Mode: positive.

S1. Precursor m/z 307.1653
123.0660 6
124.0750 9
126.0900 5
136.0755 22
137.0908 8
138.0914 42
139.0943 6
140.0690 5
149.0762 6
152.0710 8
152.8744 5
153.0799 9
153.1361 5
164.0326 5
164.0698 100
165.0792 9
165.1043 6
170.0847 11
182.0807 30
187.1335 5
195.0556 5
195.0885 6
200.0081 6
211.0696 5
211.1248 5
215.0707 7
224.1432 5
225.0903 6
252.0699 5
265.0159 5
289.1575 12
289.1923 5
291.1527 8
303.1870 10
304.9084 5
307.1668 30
Ion formula C16H23N2O4+; adduct and structure open. RT 2.8 min.
Annotated peaks: 123.0660 C4H11O4+; 124.0750 C7H10NO+; 136.0755 C8H10NO+; 138.0914 C8H12NO+; 152.0710 C8H10NO2+; 164.0698 C9H10NO2+; 170.0847 C11H10N2+•; 182.0807 C9H12NO3+; 187.1335 C10H19O3+; 215.0707 C13H11O3+ (C3H12N2O lost); 225.0903 C15H13O2+ (CH10N2O2 lost)

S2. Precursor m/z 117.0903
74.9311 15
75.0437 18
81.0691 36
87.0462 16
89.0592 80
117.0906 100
Ion C6H13O2+, likely [M+H]+ of C6H12O2; structure open. RT 3.2 min.
Chance of each structure for C6H12O2 [M+H]+: hexanoate, CCCCCC(=O)O: 37%; 4-Methylvaleric acid, CC(C)CCC(=O)O: 7%; 2-Methylvaleric Acid, CCCC(C)C(=O)O: 4%; 2,2-dimethylbutyric acid, CCC(C)(C)C(=O)O: 3%; 2-ethylbutyric acid, CCC(CC)C(=O)O: 3%; none of these: 46%
Annotated peaks: 75.0437 C3H7O2+ (C3H6 lost); 81.0691 C6H9+ (2 H2O lost); 89.0592 C4H9O2+ (C2H4 lost); 117.0906 C6H13O2+ precursor

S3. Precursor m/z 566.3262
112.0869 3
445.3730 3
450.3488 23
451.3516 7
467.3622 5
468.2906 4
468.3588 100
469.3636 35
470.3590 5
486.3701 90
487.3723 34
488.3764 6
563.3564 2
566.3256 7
Ion C29H48N3O6S+, likely [M+H]+ of C29H47N3O6S; structure open. Class: Steroids and steroid derivatives. RT 3.8 min.
Chance of each structure for C29H47N3O6S [M+H]+: CC(CCC(=O)NCCc1cnc[nH]1)C1CCC2C3C(O)CC4CC(OS(=O)(=O)O)CCC4(C)C3CCC12C (in silico): 7%; CC(CCC(=O)NCCc1cnc[nH]1)C1CCC2C3CCC4CC(OS(=O)(=O)O)CCC4(C)C3CC(O)C12C (in silico): 6%; CC(CCC(=O)NCCc1cnc[nH]1)C1CCC2C3C(OS(=O)(=O)O)CC4CC(O)CCC4(C)C3CCC12C (in silico): 4%; none of these: 83%
Annotated peaks: 450.3488 C26H48N3OS+; 468.3588 C29H46N3O2+ (H2O4S lost); 486.3701 C29H48N3O3+ (SO3 lost); 566.3256 C29H48N3O6S+ precursor

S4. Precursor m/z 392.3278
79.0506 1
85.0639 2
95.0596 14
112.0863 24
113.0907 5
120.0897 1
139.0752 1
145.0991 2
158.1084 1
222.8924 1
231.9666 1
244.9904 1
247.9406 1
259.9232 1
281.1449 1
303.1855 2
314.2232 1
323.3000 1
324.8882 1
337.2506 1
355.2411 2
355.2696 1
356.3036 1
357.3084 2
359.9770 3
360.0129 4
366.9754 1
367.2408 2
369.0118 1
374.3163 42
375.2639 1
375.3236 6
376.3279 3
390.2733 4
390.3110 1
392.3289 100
Ion C23H42N3O2+, likely [M+H]+ of C23H41N3O2; structure open. Class: Fatty Acyls. RT 4.7 min.
Annotated peaks: 85.0639 C5H9O+; 95.0596 C5H7N2+; 112.0863 C5H10N3+; 374.3163 C23H40N3O+ (H2O lost); 375.3236 C23H41N3O+•; 392.3289 C23H42N3O2+ precursor

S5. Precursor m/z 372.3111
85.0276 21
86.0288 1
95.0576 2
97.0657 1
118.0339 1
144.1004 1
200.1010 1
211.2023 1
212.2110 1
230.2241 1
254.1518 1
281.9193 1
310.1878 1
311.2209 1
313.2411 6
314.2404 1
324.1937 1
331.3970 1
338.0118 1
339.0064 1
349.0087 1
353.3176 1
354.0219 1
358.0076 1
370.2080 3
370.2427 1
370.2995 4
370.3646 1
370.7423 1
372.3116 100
Ion formula C21H42NO4+; adduct and structure open. Class: Fatty Acyls. RT 5.5 min.
Annotated peaks: 85.0276 C4H5O2+; 97.0657 C6H9O+; 372.3116 C21H42NO4+ precursor

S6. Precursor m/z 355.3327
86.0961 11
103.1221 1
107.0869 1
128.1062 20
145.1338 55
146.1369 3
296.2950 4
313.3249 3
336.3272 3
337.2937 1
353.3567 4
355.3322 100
Ion C21H43N2O2+, likely [M+H]+ of C21H42N2O2; structure open. Class: Carboximidic acids and derivatives. RT 6.1 min.
Chance of each structure for C21H42N2O2 [M+H]+: CCCCCCCCCCCCCC(=O)NCCCCCNC(C)=O (in silico): 20%; none of these: 80%
Annotated peaks: 86.0961 C5H12N+; 128.1062 C7H14NO+; 145.1338 C7H17N2O+; 296.2950 C19H38NO+ (C2H5NO lost); 355.3322 C21H43N2O2+ precursor

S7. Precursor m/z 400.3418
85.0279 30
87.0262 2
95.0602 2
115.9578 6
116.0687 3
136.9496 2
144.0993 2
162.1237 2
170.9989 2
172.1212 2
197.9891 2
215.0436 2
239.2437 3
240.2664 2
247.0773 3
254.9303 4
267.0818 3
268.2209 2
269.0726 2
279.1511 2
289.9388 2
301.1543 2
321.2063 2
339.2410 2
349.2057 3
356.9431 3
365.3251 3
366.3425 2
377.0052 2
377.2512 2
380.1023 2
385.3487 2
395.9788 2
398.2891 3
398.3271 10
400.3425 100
Ion formula C23H46NO4+; adduct and structure open. RT 6.2 min.
Annotated peaks: 85.0279 C4H5O2+; 400.3425 C23H46NO4+ precursor

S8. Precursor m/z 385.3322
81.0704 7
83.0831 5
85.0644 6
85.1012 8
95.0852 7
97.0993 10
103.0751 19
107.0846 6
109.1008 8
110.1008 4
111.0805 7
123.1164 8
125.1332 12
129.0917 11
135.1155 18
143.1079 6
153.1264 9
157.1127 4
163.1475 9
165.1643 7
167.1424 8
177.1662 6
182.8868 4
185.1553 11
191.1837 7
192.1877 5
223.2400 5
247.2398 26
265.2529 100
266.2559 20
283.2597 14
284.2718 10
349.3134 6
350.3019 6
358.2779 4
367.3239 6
Ion C23H45O4+, likely [M+H]+ of C23H44O4; structure open. Class: Fatty Acyls. RT 7.9 min.
Chance of each structure for C23H44O4 [M+H]+: 9-pentanoyloxyoctadecanoic acid, CCCCCCCCCC(CCCCCCCC(=O)O)OC(=O)CCCC: 20%; 12-pentanoyloxyoctadecanoic acid, CCCCCCC(CCCCCCCCCCC(=O)O)OC(=O)CCCC: 8%; 12-(3-methylbutanoyloxy)octadecanoic acid, CCCCCCC(CCCCCCCCCCC(=O)O)OC(=O)CC(C)C: 5%; 12-(oxan-2-yloxy)octadecanoic acid, CCCCCCC(CCCCCCCCCCC(=O)O)OC1CCCCO1: 4%; none of these: 63%
Annotated peaks: 81.0704 C6H9+; 85.0644 C5H9O+; 85.1012 C6H13+; 95.0852 C7H11+; 103.0751 C5H11O2+; 107.0846 C8H11+; 109.1008 C8H13+; 111.0805 C7H11O+; 123.1164 C9H15+; 125.1332 C9H17+; 129.0917 C7H13O2+; 153.1264 C10H17O+; 163.1475 C12H19+; 165.1643 C12H21+; 167.1424 C11H19O+; 265.2529 C18H33O+

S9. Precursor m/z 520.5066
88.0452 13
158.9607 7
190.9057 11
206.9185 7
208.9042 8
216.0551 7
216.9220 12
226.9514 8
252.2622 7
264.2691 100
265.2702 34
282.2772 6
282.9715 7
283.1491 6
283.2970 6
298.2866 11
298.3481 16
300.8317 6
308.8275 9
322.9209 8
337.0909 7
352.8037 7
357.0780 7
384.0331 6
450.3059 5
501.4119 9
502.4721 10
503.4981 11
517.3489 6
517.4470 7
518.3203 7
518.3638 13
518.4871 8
[M+H-H2O]+ of Cer 18:1;O2/16:0, C34H67NO3 (rule-based lipid annotation). RT 8.9 min.
Annotated peaks: 264.2691 C18H34N+; 502.4721 C34H62O2+•

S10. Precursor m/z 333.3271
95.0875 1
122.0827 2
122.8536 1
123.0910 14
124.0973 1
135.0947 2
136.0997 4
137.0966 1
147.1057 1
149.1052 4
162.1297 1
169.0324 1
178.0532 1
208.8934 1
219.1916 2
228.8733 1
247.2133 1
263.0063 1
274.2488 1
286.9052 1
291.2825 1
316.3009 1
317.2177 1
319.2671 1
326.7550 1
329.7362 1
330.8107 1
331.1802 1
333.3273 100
Ion formula C22H41N2+; adduct and structure open. RT 9.0 min.
Annotated peaks: 123.0910 C7H11N2+; 136.0997 C8H12N2+•; 316.3009 C22H38N+ (NH3 lost); 333.3273 C22H41N2+ precursor

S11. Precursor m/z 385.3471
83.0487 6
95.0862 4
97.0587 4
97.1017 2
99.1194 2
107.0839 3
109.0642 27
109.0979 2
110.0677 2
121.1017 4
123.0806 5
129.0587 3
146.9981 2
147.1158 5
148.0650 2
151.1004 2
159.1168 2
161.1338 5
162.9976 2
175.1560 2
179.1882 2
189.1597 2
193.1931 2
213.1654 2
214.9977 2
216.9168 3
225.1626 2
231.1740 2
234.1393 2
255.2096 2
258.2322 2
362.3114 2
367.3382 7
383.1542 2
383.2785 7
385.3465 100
Ion formula C27H45O+; adduct and structure open. Class: Steroids and steroid derivatives. RT 9.2 min.
Annotated peaks: 83.0487 C5H7O+; 95.0862 C7H11+; 97.1017 C7H13+; 109.0642 C7H9O+; 121.1017 C9H13+; 123.0806 C8H11O+; 147.1158 C11H15+; 159.1168 C12H15+; 231.1740 C16H23O+; 255.2096 C19H27+; 385.3465 C27H45O+ precursor

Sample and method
Organism or sample type: Homo sapiens
Instrument: impact
Clinical group: healthy
Extract: ethanol-water (9:1)
Time: day 0
Method: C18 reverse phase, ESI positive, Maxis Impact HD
Material: feces
Study: Malawi Legume Study
Accession: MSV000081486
